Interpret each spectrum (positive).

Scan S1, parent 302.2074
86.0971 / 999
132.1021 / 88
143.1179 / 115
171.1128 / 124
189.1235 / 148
C14H28N3O4+; most likely C14H27N3O4 as [M+H]+. No structure assigned. Elutes at 4.0 min.
Possible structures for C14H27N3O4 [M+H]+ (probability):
- CC(C)CC(N)C(=O)NCC(=O)NC(CC(C)C)C(=O)O (0.13)
- Leu-Gly-Ile, CCC(C)C(NC(=O)CNC(=O)C(N)CC(C)C)C(=O)O (0.08)
- Ile-Gly-Leu, CCC(C)C(N)C(=O)NCC(=O)NC(CC(C)C)C(=O)O (0.07)
- Ile-Gly-Ile, CCC(C)C(N)C(=O)NCC(=O)NC(C(=O)O)C(C)CC (0.05)
- something else (0.67)
Annotated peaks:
- 86.0971 C5H12N+
- 132.1021 C6H14NO2+
- 143.1179 C7H15N2O+
- 171.1128 C8H15N2O2+
- 189.1235 C8H17N2O3+

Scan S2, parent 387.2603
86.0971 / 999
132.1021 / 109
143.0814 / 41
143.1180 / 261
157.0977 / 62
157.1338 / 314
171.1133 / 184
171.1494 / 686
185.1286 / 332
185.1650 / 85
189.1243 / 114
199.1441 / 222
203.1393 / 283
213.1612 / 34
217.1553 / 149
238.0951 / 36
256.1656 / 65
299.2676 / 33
C18H35N4O5+; most likely C18H34N4O5 as [M+H]+. No structure assigned. Elutes at 4.0 min.
Annotated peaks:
- 86.0971 C5H12N+
- 132.1021 C6H14NO2+
- 143.0814 C6H11N2O2+
- 143.1180 C7H15N2O+
- 157.0977 C7H13N2O2+
- 157.1338 C8H17N2O+
- 171.1133 C8H15N2O2+
- 171.1494 C9H19N2O+
- 185.1286 C9H17N2O2+
- 185.1650 C10H21N2O+
- 189.1243 C8H17N2O3+
- 199.1441 C10H19N2O2+
- 203.1393 C9H19N2O3+
- 217.1553 C10H21N2O3+
- 256.1656 C12H22N3O3+

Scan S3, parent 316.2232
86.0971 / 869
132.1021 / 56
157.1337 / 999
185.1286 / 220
C15H30N3O4+; most likely C15H29N3O4 as [M+H]+. No structure assigned. Elutes at 4.0 min.
Possible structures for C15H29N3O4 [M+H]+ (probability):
- Ala-Ile-Ile, CCC(C)C(NC(=O)C(NC(=O)C(C)N)C(C)CC)C(=O)O (0.08)
- Ala-Ile-Leu, CCC(C)C(NC(=O)C(C)N)C(=O)NC(CC(C)C)C(=O)O (0.06)
- Ala-Leu-Ile, CCC(C)C(NC(=O)C(CC(C)C)NC(=O)C(C)N)C(=O)O (0.05)
- Ala-Leu-Leu, CC(C)CC(NC(=O)C(CC(C)C)NC(=O)C(C)N)C(=O)O (0.03)
- something else (0.78)
Annotated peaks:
- 86.0971 C5H12N+
- 132.1021 C6H14NO2+
- 157.1337 C8H17N2O+
- 185.1286 C9H17N2O2+

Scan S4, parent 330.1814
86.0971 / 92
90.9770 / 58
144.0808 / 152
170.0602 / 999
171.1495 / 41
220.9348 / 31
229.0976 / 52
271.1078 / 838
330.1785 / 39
Best ion formula, uncertain: C18H24N3O3+. Elutes at 4.0 min.
Annotated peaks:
- 86.0971 C5H12N+
- 144.0808 C10H10N+
- 170.0602 C11H8NO+
- 171.1495 C9H19N2O+
- 229.0976 C13H13N2O2+
- 271.1078 C15H15N2O3+ (loss of C3H9N)
- 330.1785 C18H24N3O3+ (precursor)

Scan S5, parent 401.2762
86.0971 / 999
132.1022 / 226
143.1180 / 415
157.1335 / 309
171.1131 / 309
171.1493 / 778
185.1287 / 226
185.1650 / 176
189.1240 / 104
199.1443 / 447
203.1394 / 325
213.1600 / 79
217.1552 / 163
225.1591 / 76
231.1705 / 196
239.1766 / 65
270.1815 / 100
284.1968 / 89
C19H37N4O5+; most likely C19H36N4O5 as [M+H]+. No structure assigned. Elutes at 4.1 min.
Annotated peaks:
- 86.0971 C5H12N+
- 132.1022 C6H14NO2+
- 143.1180 C7H15N2O+
- 157.1335 C8H17N2O+
- 171.1131 C8H15N2O2+
- 171.1493 C9H19N2O+
- 185.1287 C9H17N2O2+
- 185.1650 C10H21N2O+
- 189.1240 C8H17N2O3+
- 199.1443 C10H19N2O2+
- 203.1394 C9H19N2O3+
- 213.1600 C11H21N2O2+
- 217.1552 C10H21N2O3+
- 231.1705 C11H23N2O3+
- 239.1766 C13H23N2O2+
- 270.1815 C13H24N3O3+
- 284.1968 C14H26N3O3+

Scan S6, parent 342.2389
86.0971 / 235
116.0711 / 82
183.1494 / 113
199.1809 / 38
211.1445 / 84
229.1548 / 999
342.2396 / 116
Level 2: diprotin A | C17H31N3O4 | [M+H]+ | CCC(C)C(N)C(=O)N1CCCC1C(=O)NC(C(=O)O)C(C)CC A positional isomer or stereoisomer could give the same spectrum. Elutes at 4.1 min.
Annotated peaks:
- 86.0971 C5H12N+
- 183.1494 C10H19N2O+
- 211.1445 C11H19N2O2+
- 229.1548 C11H21N2O3+
- 342.2396 C17H32N3O4+ (precursor)

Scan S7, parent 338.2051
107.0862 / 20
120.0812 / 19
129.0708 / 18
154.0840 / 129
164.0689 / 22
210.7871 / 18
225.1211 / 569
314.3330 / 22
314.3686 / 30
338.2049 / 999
C15H29N3NaO4+; most likely C15H29N3O4 as [M+Na]+. No structure assigned. Elutes at 4.1 min.
Annotated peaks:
- 154.0840 C6H13NNaO2+
- 225.1211 C9H18N2NaO3+
- 338.2049 C15H29N3NaO4+ (precursor)

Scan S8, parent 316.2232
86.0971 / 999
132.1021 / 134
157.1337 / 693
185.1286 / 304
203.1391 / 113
C15H30N3O4+; most likely C15H29N3O4 as [M+H]+. No structure assigned. Elutes at 4.1 min.
Possible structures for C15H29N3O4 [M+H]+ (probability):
- Leu-Ala-Leu, CC(C)CC(N)C(=O)NC(C)C(=O)NC(CC(C)C)C(=O)O (0.13)
- something else (0.87)
Annotated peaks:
- 86.0971 C5H12N+
- 132.1021 C6H14NO2+
- 157.1337 C8H17N2O+
- 185.1286 C9H17N2O2+
- 203.1391 C9H19N2O3+

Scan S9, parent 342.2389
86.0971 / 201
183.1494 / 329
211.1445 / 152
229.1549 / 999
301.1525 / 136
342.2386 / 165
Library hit: diprotin A; C17H31N3O4; [M+H]+; CCC(C)C(N)C(=O)N1CCCC1C(=O)NC(C(=O)O)C(C)CC. Stereochemistry is not determined. Elutes at 4.2 min.
Annotated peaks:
- 86.0971 C5H12N+
- 183.1494 C10H19N2O+
- 211.1445 C11H19N2O2+
- 229.1549 C11H21N2O3+
- 342.2386 C17H32N3O4+ (precursor)

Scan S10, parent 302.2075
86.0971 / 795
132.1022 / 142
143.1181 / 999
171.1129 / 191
C14H28N3O4+; most likely C14H27N3O4 as [M+H]+. No structure assigned. Elutes at 4.2 min.
Possible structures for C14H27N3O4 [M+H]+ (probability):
- Gly-Ile-Ile, CCC(C)C(NC(=O)C(NC(=O)CN)C(C)CC)C(=O)O (0.17)
- Gly-Leu-Ile, CCC(C)C(NC(=O)C(CC(C)C)NC(=O)CN)C(=O)O (0.05)
- Gly-Ile-Leu, CCC(C)C(NC(=O)CN)C(=O)NC(CC(C)C)C(=O)O (0.04)
- something else (0.74)
Annotated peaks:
- 86.0971 C5H12N+
- 132.1022 C6H14NO2+
- 143.1181 C7H15N2O+
- 171.1129 C8H15N2O2+

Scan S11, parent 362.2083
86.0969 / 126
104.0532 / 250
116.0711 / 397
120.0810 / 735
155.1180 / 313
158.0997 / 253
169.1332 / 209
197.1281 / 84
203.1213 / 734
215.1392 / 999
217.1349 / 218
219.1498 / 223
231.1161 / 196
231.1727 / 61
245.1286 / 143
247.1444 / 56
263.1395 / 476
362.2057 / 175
C19H28N3O4+; most likely C19H27N3O4 as [M+H]+. No structure assigned. Elutes at 4.2 min.
Possible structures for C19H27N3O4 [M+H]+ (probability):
- Val-Pro-Phe, CC(C)C(N)C(=O)N1CCCC1C(=O)NC(Cc1ccccc1)C(=O)O (0.49)
- Val-Phe-Pro, CC(C)C(N)C(=O)NC(Cc1ccccc1)C(=O)N1CCCC1C(=O)O (0.04)
- Phe-Pro-Val, CC(C)C(NC(=O)C1CCCN1C(=O)C(N)Cc1ccccc1)C(=O)O (0.04)
- something else (0.43)
Annotated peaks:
- 86.0969 C5H12N+
- 116.0711 C5H10NO2+
- 120.0810 C8H10N+
- 155.1180 C8H15N2O+
- 169.1332 C9H17N2O+
- 197.1281 C10H17N2O2+
- 215.1392 C10H19N2O3+
- 217.1349 C13H17N2O+
- 219.1498 C13H19N2O+
- 245.1286 C14H17N2O2+
- 247.1444 C14H19N2O2+
- 263.1395 C14H19N2O3+ (loss of C5H9NO)
- 362.2057 C19H28N3O4+ (precursor)

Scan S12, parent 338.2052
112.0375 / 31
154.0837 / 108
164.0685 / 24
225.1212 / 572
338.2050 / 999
C15H29N3NaO4+; most likely C15H29N3O4 as [M+Na]+. No structure assigned. Elutes at 4.2 min.
Annotated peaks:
- 112.0375 C3H7NNaO2+
- 154.0837 C6H13NNaO2+
- 164.0685 C7H11NNaO2+
- 225.1212 C9H18N2NaO3+
- 338.2050 C15H29N3NaO4+ (precursor)

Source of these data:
Source given for the study: environmental samples
MS platform: Q Exactive
Preparation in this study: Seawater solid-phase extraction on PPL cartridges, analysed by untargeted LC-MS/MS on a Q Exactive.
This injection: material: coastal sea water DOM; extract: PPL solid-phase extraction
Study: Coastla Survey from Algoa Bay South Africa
